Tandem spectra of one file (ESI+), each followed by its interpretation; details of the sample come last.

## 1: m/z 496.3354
strong (>30%): 104.1067 [C5H14NO+] 184.0726 [C5H15NO4P+]
medium (5-30%): 478.3265 [C24H49NO6P+ loss of H2O] 496.3370 [C24H51NO7P+ precursor]
weak (<5%): 258.1100 313.2725 [C19H37O3+ loss of C5H14NO4P]
Lipid LPC 16:0 (C24H51NO7P, [M]+), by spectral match. Belongs to lysophosphatidylcholine. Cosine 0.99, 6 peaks. RT 1202 s.

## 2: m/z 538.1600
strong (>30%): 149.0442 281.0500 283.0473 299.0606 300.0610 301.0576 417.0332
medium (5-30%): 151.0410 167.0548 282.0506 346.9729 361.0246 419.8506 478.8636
Unknown. RT 1550 s.

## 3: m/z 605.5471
strong (>30%): 95.0853 [C7H11+] 109.1007 [C8H13+] 605.5477 [C39H73O4+ precursor]
medium (5-30%): 97.1009 [C7H13+] 111.1166 [C8H15+] 121.1004 [C9H13+] 123.1164 [C9H15+] 135.1163 [C10H15+] 137.1314 [C10H17+] 149.1319 [C11H17+] 151.1480 [C11H19+] 247.2415 [C18H31+] 265.2518 [C18H33O+] 267.2667 [C18H35O+]
Likely formula C39H74O5 ([M+H-H2O]+, ion C39H73O4+). Likely class: Glycerolipids. RT 1346 s.

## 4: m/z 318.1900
strong (>30%): 97.0644 [C6H9O+] 99.0439 [C5H7O2+] 115.0749 [C6H11O2+] 157.0853 [C8H13O3+ loss of C7H15NO3]
medium (5-30%): 95.0853 [C7H11+] 101.0589 [C5H9O2+] 106.8901 109.0636 [C7H9O+] 113.0594 [C6H9O2+] 165.0533 [C9H9O3+ loss of C6H19NO3] 169.0858 [C9H13O3+ loss of C6H15NO3] 191.0195 275.9240
Likely formula C15H24O6 ([M+NH4]+, ion C15H28NO6+). RT 1109 s.

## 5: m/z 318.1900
strong (>30%): 97.0645 [C6H9O+] 99.0437 [C5H7O2+] 115.0751 [C6H11O2+] 157.0852 [C8H13O3+ loss of C7H15NO3]
medium (5-30%): 101.0591 [C5H9O2+] 113.0596 [C6H9O2+] 123.0792 [C8H11O+ loss of C7H17NO5] 137.0951 [C9H13O+ loss of C6H15NO5] 145.0492 [C6H9O4+ loss of C9H19NO2] 300.1947
weak (<5%): 114.8858 153.0887 203.0916 [C9H15O5+ loss of C6H13NO] 314.9337
Likely formula C15H24O6 ([M+NH4]+, ion C15H28NO6+). RT 517 s.

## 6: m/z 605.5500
strong (>30%): 605.5468 [C39H73O4+ precursor]
medium (5-30%): 95.0852 [C7H11+] 97.1008 [C7H13+] 109.1009 [C8H13+] 111.1164 [C8H15+] 121.1005 [C9H13+] 123.1163 [C9H15+] 265.2512 [C18H33O+]
weak (<5%): 135.1160 [C10H15+] 137.1322 [C10H17+] 149.1315 [C11H17+] 151.1488 [C11H19+] 247.2416 [C18H31+] 267.2675 [C18H35O+]
Likely formula C39H74O5 ([M+H-H2O]+, ion C39H73O4+). Likely class: Glycerolipids. RT 1196 s.

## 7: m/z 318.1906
strong (>30%): 97.0646 [C6H9O+] 99.0438 [C5H7O2+] 157.0851 [C8H13O3+ loss of C7H15NO3]
medium (5-30%): 95.0854 [C7H11+] 101.0591 [C5H9O2+] 109.0642 [C7H9O+] 113.0592 [C6H9O2+] 115.0751 [C6H11O2+] 123.0802 [C8H11O+ loss of C7H17NO5] 199.9068
weak (<5%): 124.9163 125.0578 150.9017 156.0800
Likely formula C15H24O6 ([M+NH4]+, ion C15H28NO6+). RT 706 s.

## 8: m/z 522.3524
strong (>30%): 104.1067 [C5H14NO+] 184.0726 [C5H15NO4P+]
medium (5-30%): 504.3430 [C26H51NO6P+ loss of H2O] 522.3531 [C26H53NO7P+ precursor]
weak (<5%): 258.1091 339.2882
[M+H]+ of LPC 18:1, C26H52NO7P (rule-based lipid annotation). Double-bond position and branching are not determined. RT 1224 s.

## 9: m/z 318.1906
strong (>30%): 97.0644 [C6H9O+] 99.0437 [C5H7O2+] 157.0852 [C8H13O3+ loss of C7H15NO3]
medium (5-30%): 95.0854 [C7H11+] 101.0595 [C5H9O2+] 109.0642 [C7H9O+] 113.0592 [C6H9O2+] 115.0749 [C6H11O2+] 123.0792 [C8H11O+ loss of C7H17NO5] 125.0595 [C7H9O2+ loss of C8H19NO4] 141.0897 [C8H13O2+ loss of C7H15NO4] 169.0842 [C9H13O3+ loss of C6H15NO3]
weak (<5%): 145.0491 [C6H9O4+ loss of C9H19NO2] 300.1583
Likely formula C15H24O6 ([M+NH4]+, ion C15H28NO6+). RT 781 s.

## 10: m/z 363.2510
strong (>30%): 149.0227 [C8H5O3+]
medium (5-30%): 95.0853 [C7H11+] 109.1008 [C8H13+] 121.1010 [C9H13+] 123.0799 [C8H11O+] 123.1158 [C9H15+] 137.0959 [C9H13O+] 198.9423 249.8713 345.3118
weak (<5%): 132.8908 159.1158 [C12H15+] 183.0181 285.1559
Likely formula C22H34O4 ([M+H]+, ion C22H35O4+). Likely class: Benzene and substituted derivatives. RT 1560 s.

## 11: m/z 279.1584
strong (>30%): 149.0228 [C8H5O3+ loss of C8H18O] 279.1557 [C16H23O4+ precursor]
medium (5-30%): 95.0853 [C7H11+ loss of C9H12O4] 109.0645 [C7H9O+ loss of C9H14O3] 109.1007 [C8H13+ loss of C8H10O4] 121.1007 [C9H13+ loss of C7H10O4] 123.0805 [C8H11O+ loss of C8H12O3] 123.1164 [C9H15+ loss of C7H8O4] 137.0958 [C9H13O+ loss of C7H10O3] 151.1475 [C11H19+ loss of C5H4O4] 166.1217 261.1471 [C16H21O3+ loss of H2O] 261.1848 261.2202
Likely formula C16H22O4 ([M+H]+, ion C16H23O4+). RT 542 s.
Candidates for C16H22O4 [M+H]+, with the chance of each: Dibutyl phthalate, CCCCOC(=O)c1ccccc1C(=O)OCCCC 0.20; Octyl hydrogen phthalate, CCCCCCCCOC(=O)c1ccccc1C(=O)O 0.08; none of these 0.72

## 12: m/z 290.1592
strong (>30%): 169.0852 [C9H13O3+ loss of C4H11NO3] 227.1267 [C12H19O4+ loss of CH5NO2]
medium (5-30%): 101.0594 [C5H9O2+ loss of C8H15NO4] 109.0644 [C7H9O+ loss of C6H15NO5] 111.0437 [C6H7O2+ loss of C7H17NO4] 127.0749 [C7H11O2+ loss of C6H13NO4] 139.1112 [C9H15O+ loss of C4H9NO5] 167.1060 [C10H15O2+ loss of C3H9NO4] 185.1164 [C10H17O3+ loss of C3H7NO3] 237.1110 [C13H17O4+ loss of 2 H2O + NH3] 255.1217 [C13H19O5+ loss of H2O + NH3] 273.1323 [C13H21O6+ loss of NH3]
weak (<5%): 121.1008 [C9H13+ loss of C4H11NO6] 157.1217 [C9H17O2+ loss of C4H7NO4]
Likely formula C13H20O6 ([M+NH4]+, ion C13H24NO6+). RT 180 s.
Candidates for C13H20O6 [M+NH4]+, with the chance of each: 6,8-dioxotridecanedioic acid, O=C(O)CCCCC(=O)CC(=O)CCCCC(=O)O 0.05; CCC1CC(=O)OC(C)CC(=O)OC(C)CC(=O)O1 0.03; CC(C)(CC(=O)CC(=O)CC(C)(C)C(=O)O)C(=O)O (in silico) 0.03; none of these 0.89

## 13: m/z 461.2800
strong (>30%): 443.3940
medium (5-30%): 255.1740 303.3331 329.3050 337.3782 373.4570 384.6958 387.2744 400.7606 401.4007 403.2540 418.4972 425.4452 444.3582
Not annotated. RT 1345 s.

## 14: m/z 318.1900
strong (>30%): 97.0646 [C6H9O+] 99.0438 [C5H7O2+] 115.0751 [C6H11O2+] 157.0853 [C8H13O3+ loss of C7H15NO3]
medium (5-30%): 95.0857 [C7H11+] 101.0595 [C5H9O2+] 113.0593 [C6H9O2+] 123.0792 [C8H11O+ loss of C7H17NO5] 169.0856 [C9H13O3+ loss of C6H15NO3] 176.0905 [C7H14NO4+ loss of C8H14O2] 217.1252 218.1274
weak (<5%): 109.0639 [C7H9O+] 216.1224 [C10H18NO4+ loss of C5H10O2]
Likely formula C15H24O6 ([M+NH4]+, ion C15H28NO6+). RT 305 s.

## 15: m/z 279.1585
strong (>30%): 149.0227 [C8H5O3+ loss of C8H18O]
weak (<5%): 109.1008 [C8H13+ loss of C8H10O4] 137.0957 [C9H13O+ loss of C7H10O3] 261.2186
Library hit: Dibutyl phthalate; C16H22O4; [M+H]+; CCCCOC(=O)c1ccccc1C(=O)OCCCC. A positional isomer or stereoisomer could give the same spectrum. Compound class: Benzene and substituted derivatives. RT 1477 s.

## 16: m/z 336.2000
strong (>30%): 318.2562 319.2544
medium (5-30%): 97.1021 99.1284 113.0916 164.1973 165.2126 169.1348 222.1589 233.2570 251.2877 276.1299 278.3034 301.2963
Unassigned. RT 320 s.

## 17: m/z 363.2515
strong (>30%): 149.0228 [C8H5O3+]
weak (<5%): 95.0851 109.1010 [C8H13+] 111.1158 121.1008 123.0806 123.1162 [C9H15+] 133.0857 139.0750 149.1328 151.1468
Likely formula C22H34O4 ([M+H]+, ion C22H35O4+). Likely class: Benzene and substituted derivatives. RT 1620 s.
Candidates for C22H34O4 [M+H]+, with the chance of each: Diheptyl phthalate, CCCCCCCOC(=O)c1ccccc1C(=O)OCCCCCCC 0.09; 2-tetradecoxycarbonylbenzoic acid, CCCCCCCCCCCCCCOC(=O)c1ccccc1C(=O)O 0.05; Diisoheptyl phthalate, CC(C)CCCCOC(=O)c1ccccc1C(=O)OCCCCC(C)C 0.04; none of these 0.82

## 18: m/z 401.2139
strong (>30%): 111.0438 [C6H7O2+] 129.0542 [C6H9O3+] 183.1008 [C10H15O3+] 201.1112 [C10H17O4+]
medium (5-30%): 101.0595 [C5H9O2+] 147.0646 [C6H11O4+] 255.1581 [C14H23O4+ loss of C6H10O4]
weak (<5%): 311.1482 401.2163 [C20H33O8+ precursor]
The ion is C20H33O8+. Likely class: Carboxylic acids and derivatives. RT 425 s.

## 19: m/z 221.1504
strong (>30%): 203.1418 [C12H20NaO+ loss of H2O]
medium (5-30%): 151.1064 161.1510 165.1381 177.1862 179.1254 180.0435 189.1154 193.1918
weak (<5%): 125.1216 139.0629 144.9645 147.1628 159.1219
The ion is C12H22NaO2+. This ion alone may not settle the call. RT 329 s.

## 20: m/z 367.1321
strong (>30%): 160.0421 [C6H10NO2S+] 217.0634
medium (5-30%): 90.0548 [C3H8NO2+] 114.0369 [C5H8NS+] 116.0703 [C5H10NO2+] 176.0700 [C10H10NO2+ loss of C7H13NO3S] 200.0368 [C8H10NO3S+ loss of C9H13NO2] 203.0808 [C11H11N2O2+ loss of C6H12O3S] 208.0960 [C11H14NO3+ loss of C6H9NO2S] 220.0419 [C11H10NO2S+ loss of C6H13NO3] 234.0574 [C12H12NO2S+ loss of C5H11NO3] 317.0947 [C16H17N2O3S+ loss of CH6O2] 335.1049 [C16H19N2O4S+ loss of CH4O]
weak (<5%): 232.0629 [C9H14NO4S+ loss of C8H9NO]
Likely formula C17H22N2O5S ([M+H]+, ion C17H23N2O5S+). Likely class: Carboxylic acids and derivatives. RT 161 s.
Candidates for C17H22N2O5S [M+H]+, with the chance of each: COC(=O)C(NC(=O)Cc1ccccc1)C1NC(C(=O)O)C(C)(C)S1 0.62; none of these 0.38

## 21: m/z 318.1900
strong (>30%): 97.0645 [C6H9O+] 99.0438 [C5H7O2+]
medium (5-30%): 101.0593 [C5H9O2+] 113.0595 [C6H9O2+] 115.0751 [C6H11O2+] 157.0845 [C8H13O3+ loss of C7H15NO3]
weak (<5%): 150.9413 184.8815 300.1511 306.8162
Likely formula C15H24O6 ([M+NH4]+, ion C15H28NO6+). RT 83 s.

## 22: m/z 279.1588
strong (>30%): 149.0228 [C8H5O3+ loss of C8H18O] 279.1550 [C16H23O4+ precursor]
medium (5-30%): 109.0643 [C7H9O+ loss of C9H14O3] 109.1008 [C8H13+ loss of C8H10O4] 123.0802 [C8H11O+ loss of C8H12O3] 137.0955 [C9H13O+ loss of C7H10O3] 198.8951 233.1151 [C14H17O3+ loss of C2H6O] 233.1535 [C15H21O2+ loss of CH2O2] 243.1373 [C16H19O2+ loss of 2 H2O] 261.1076 261.1462 [C16H21O3+ loss of H2O] 261.1846 261.2208
The ion is C16H23O4+. RT 157 s.

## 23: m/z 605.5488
strong (>30%): 95.0853 [C7H11+] 97.1010 [C7H13+] 109.1008 [C8H13+] 121.1006 [C9H13+] 135.1164 [C10H15+]
medium (5-30%): 93.0697 [C7H9+] 107.0858 [C8H11+] 111.0789 [C7H11O+] 111.1165 [C8H15+] 123.1160 [C9H15+] 149.1313 [C11H17+] 265.2525 [C18H33O+] 367.1414 605.5472 [C39H73O4+ precursor]
Likely formula C39H74O5 ([M+H-H2O]+, ion C39H73O4+). RT 1019 s.

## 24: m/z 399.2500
strong (>30%): 199.0722 [C6H16O5P+]
medium (5-30%): 101.0958 [C6H13O+] 111.0437 129.0543 143.0099 [C2H8O5P+] 299.1607 [C12H28O6P+ loss of C6H12O]
weak (<5%): 98.9838 [H4O4P+] 101.0596 124.9991 [C2H6O4P+] 243.0984 [C8H20O6P+ loss of C10H20O] 399.2445
C18H39O7P, seen as [M+H]+. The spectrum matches Tri(butoxyethyl)phosphate, CCCCOCCOP(=O)(OCCOCCCC)OCCOCCCC (MSI level 2). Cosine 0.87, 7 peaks. RT 806 s.

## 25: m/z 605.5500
strong (>30%): 605.5467 [C39H73O4+ precursor]
medium (5-30%): 95.0852 [C7H11+] 97.1008 [C7H13+] 109.1008 [C8H13+] 111.1164 [C8H15+] 121.1005 [C9H13+] 123.1162 [C9H15+] 135.1162 [C10H15+] 265.2507 [C18H33O+] 267.2669 [C18H35O+]
weak (<5%): 149.1307 [C11H17+] 151.1461 247.2405 [C18H31+] 467.1697
Likely formula C39H74O5 ([M+H-H2O]+, ion C39H73O4+). Likely class: Glycerolipids. RT 731 s.

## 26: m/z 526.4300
strong (>30%): 133.0856 177.1115 327.2005 [C14H31O8+ loss of C13H29N]
medium (5-30%): 221.1375 239.1481 [C10H23O6+] 283.1740 [C12H27O7+]
weak (<5%): 195.1217 227.1994 508.9539
Likely formula C27H56O8 ([M+NH4]+, ion C27H60NO8+). Likely class: Organooxygen compounds. RT 1217 s.
Candidates for C27H56O8 [M+NH4]+, with the chance of each: CCCCCCCCCCCCCOCCOCCOCCOCCOCCOCCOCCO 0.17; CCCCCCCCCCCC(C)OCCOCCOCCOCCOCCOCCOCCO (in silico) 0.09; none of these 0.74

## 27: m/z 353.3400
strong (>30%): 95.0853 [C7H11+] 97.1010 [C7H13+] 109.1009 [C8H13+] 111.1165 [C8H15+] 123.1165 [C9H15+] 137.1320 [C10H17+] 151.1475 [C11H19+] 191.1787 [C14H23+ loss of C9H22O2] 353.3401 [C23H45O2+ precursor]
medium (5-30%): 125.1320 [C9H17+] 127.1113 [C8H15O+] 149.1320 [C11H17+] 165.1632 [C12H21+ loss of C11H24O2] 193.1942 [C14H25+ loss of C9H20O2]
Likely formula C23H44O2 ([M+H]+, ion C23H45O2+). RT 1426 s.

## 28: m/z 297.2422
strong (>30%): 109.1009 [C8H13+ loss of C10H20O3] 279.2307 [C18H31O2+ loss of H2O]
medium (5-30%): 95.0852 [C7H11+] 121.1008 [C9H13+ loss of C9H20O3] 123.1165 [C9H15+ loss of C9H18O3] 137.0956 [C9H13O+ loss of C9H20O2] 137.1320 [C10H17+ loss of C8H16O3] 139.1112 [C9H15O+ loss of C9H18O2] 149.1317 [C11H17+ loss of C7H16O3] 151.1471 [C11H19+ loss of C7H14O3] 203.1788 [C15H23+ loss of C3H10O3] 233.2252 [C17H29+ loss of CH2O2 + H2O] 243.2103 [C18H27+ loss of 3 H2O] 261.2201 [C18H29O+ loss of 2 H2O]
The ion is C18H33O3+. RT 583 s.

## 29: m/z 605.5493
strong (>30%): 95.0852 [C7H11+] 605.5469 [C39H73O4+ precursor]
medium (5-30%): 97.1009 [C7H13+] 109.1007 [C8H13+] 111.1166 [C8H15+] 121.1007 [C9H13+] 123.1168 [C9H15+] 135.1163 [C10H15+] 137.1322 [C10H17+] 149.1326 [C11H17+] 165.1618 265.2511 [C18H33O+] 267.2677 [C18H35O+]
weak (<5%): 247.2405 [C18H31+]
Likely formula C39H74O5 ([M+H-H2O]+, ion C39H73O4+). RT 1590 s.

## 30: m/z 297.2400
strong (>30%): 109.1010 [C8H13+ loss of C10H20O3] 149.1319 [C11H17+ loss of C7H16O3] 279.2310 [C18H31O2+ loss of H2O]
medium (5-30%): 95.0854 [C7H11+] 121.1011 [C9H13+ loss of C9H20O3] 123.1165 [C9H15+ loss of C9H18O3] 135.1166 [C10H15+ loss of C8H18O3] 137.0957 [C9H13O+ loss of C9H20O2] 139.1114 [C9H15O+ loss of C9H18O2] 151.1477 [C11H19+ loss of C7H14O3] 203.1786 [C15H23+ loss of C3H10O3] 233.2256 [C17H29+ loss of CH2O2 + H2O] 243.2106 [C18H27+ loss of 3 H2O] 261.2198 [C18H29O+ loss of 2 H2O]
The ion is C18H33O3+. RT 658 s.

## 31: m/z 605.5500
strong (>30%): 95.0853 [C7H11+] 97.1010 [C7H13+] 109.1008 [C8H13+] 121.1007 [C9H13+] 123.1163 [C9H15+] 135.1163 [C10H15+] 605.5467 [C39H73O4+ precursor]
medium (5-30%): 103.0385 [C4H7O3+] 111.1164 [C8H15+] 133.0849 149.1320 [C11H17+] 247.2393 [C18H31+] 265.2513 [C18H33O+] 306.2488
Likely formula C39H74O5 ([M+H-H2O]+, ion C39H73O4+). Likely class: Glycerolipids. RT 1090 s.

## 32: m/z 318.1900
strong (>30%): 97.0646 [C6H9O+] 99.0438 [C5H7O2+] 115.0751 [C6H11O2+]
medium (5-30%): 95.0852 [C7H11+] 101.0597 [C5H9O2+] 106.8951 113.0597 [C6H9O2+] 123.0803 [C8H11O+ loss of C7H17NO5] 157.0852 [C8H13O3+ loss of C7H15NO3]
weak (<5%): 145.8907 175.1564 189.8717 300.1982 309.9564
Likely formula C15H24O6 ([M+NH4]+, ion C15H28NO6+). RT 939 s.

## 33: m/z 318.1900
strong (>30%): 97.0645 [C6H9O+] 99.0437 [C5H7O2+] 115.0750 [C6H11O2+] 157.0851 [C8H13O3+ loss of C7H15NO3]
medium (5-30%): 101.0592 [C5H9O2+] 109.0648 [C7H9O+] 123.0799 [C8H11O+ loss of C7H17NO5] 145.0492 [C6H9O4+ loss of C9H19NO2] 301.1636 [C15H25O6+ loss of NH3]
weak (<5%): 100.0165 103.9385 131.1171 132.8964 161.9239
Likely formula C15H24O6 ([M+NH4]+, ion C15H28NO6+). RT 145 s.

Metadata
Sample origin: Homo sapiens
Acquired on: LTQ Orbitrap Velos
Run details: method: lipidomics LC-MS/MS, HSST3 column, positive mode; treatment: icMERS-CoV infection; time: 36 h; material: primary lung fibroblasts
Study: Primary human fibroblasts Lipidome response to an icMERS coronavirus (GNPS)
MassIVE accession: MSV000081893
